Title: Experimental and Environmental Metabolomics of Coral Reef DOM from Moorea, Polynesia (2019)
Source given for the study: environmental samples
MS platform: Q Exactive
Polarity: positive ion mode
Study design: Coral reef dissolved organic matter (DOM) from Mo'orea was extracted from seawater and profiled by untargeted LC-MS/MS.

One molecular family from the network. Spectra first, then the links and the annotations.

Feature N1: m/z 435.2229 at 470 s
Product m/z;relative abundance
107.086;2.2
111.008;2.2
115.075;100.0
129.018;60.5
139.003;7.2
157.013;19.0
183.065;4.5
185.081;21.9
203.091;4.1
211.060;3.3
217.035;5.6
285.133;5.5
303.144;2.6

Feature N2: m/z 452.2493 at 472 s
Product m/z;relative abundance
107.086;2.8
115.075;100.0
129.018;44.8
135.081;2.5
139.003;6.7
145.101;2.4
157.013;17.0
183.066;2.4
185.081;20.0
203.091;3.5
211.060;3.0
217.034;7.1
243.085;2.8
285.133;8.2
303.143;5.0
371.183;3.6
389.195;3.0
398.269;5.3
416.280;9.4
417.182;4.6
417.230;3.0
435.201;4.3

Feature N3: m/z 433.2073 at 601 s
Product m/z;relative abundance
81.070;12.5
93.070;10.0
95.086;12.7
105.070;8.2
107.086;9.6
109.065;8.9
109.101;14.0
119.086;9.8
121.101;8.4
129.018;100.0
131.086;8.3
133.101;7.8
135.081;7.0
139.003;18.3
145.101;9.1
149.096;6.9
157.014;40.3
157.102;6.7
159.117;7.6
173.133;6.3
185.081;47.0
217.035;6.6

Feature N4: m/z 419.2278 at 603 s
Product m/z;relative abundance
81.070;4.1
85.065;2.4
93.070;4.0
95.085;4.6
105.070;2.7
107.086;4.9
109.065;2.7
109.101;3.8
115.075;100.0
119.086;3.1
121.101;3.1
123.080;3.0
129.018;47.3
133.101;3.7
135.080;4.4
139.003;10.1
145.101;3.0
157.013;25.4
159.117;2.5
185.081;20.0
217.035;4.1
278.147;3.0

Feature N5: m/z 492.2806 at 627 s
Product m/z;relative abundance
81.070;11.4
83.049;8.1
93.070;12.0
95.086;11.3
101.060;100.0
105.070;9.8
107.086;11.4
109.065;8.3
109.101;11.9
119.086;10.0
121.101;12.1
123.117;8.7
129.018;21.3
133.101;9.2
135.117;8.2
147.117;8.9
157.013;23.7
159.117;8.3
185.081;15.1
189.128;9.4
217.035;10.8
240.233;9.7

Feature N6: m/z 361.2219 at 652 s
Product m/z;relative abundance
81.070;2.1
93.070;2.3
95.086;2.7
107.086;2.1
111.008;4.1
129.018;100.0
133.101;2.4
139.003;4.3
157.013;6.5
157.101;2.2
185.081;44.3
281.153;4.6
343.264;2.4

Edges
N3 vs N6: delta m/z 71.985, +C2O3
N3 vs N4: delta m/z 13.979, +O -H2
N5 vs N3: delta m/z 59.073, +C3H9N
N1 vs N4: delta m/z 15.995, +O
N2 vs N4: delta m/z 33.021, +H3NO

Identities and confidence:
N6: Tributyl citrate, CCCCOC(=O)CC(O)(CC(=O)OCCCC)C(=O)OCCCC or a close isomer (C18H32O7, [M+H]+).
N3: Ion C20H33O10+, likely [M+H]+ of C20H32O10; structure open. Likely class: Carboxylic acids and derivatives.
N4: Ion C20H35O9+, likely [M+H]+ of C20H34O9; structure open. (p = 0.95)
N5: Main product ions: 185.081 C9H13O4+, 157.013 C6H5O5+, 129.018 C5H5O4+, 121.101 C9H13+, 101.060 C5H9O2+, 93.070 C7H9+. Ion C23H42NO10+, likely [M+NH4]+ of C23H38O10; structure open. (p = 0.83)
N1: Ion C20H35O10+, likely [M+H]+ of C20H34O10; structure open. Likely class: Carboxylic acids and derivatives.
N2: Fragment formulas: 185.081 C9H13O4+, 157.013 C6H5O5+, 129.018 C5H5O4+, 115.075 C6H11O2+. Ion C20H38NO10+, likely [M+NH4]+ of C20H34O10; structure open. (p = 0.95)
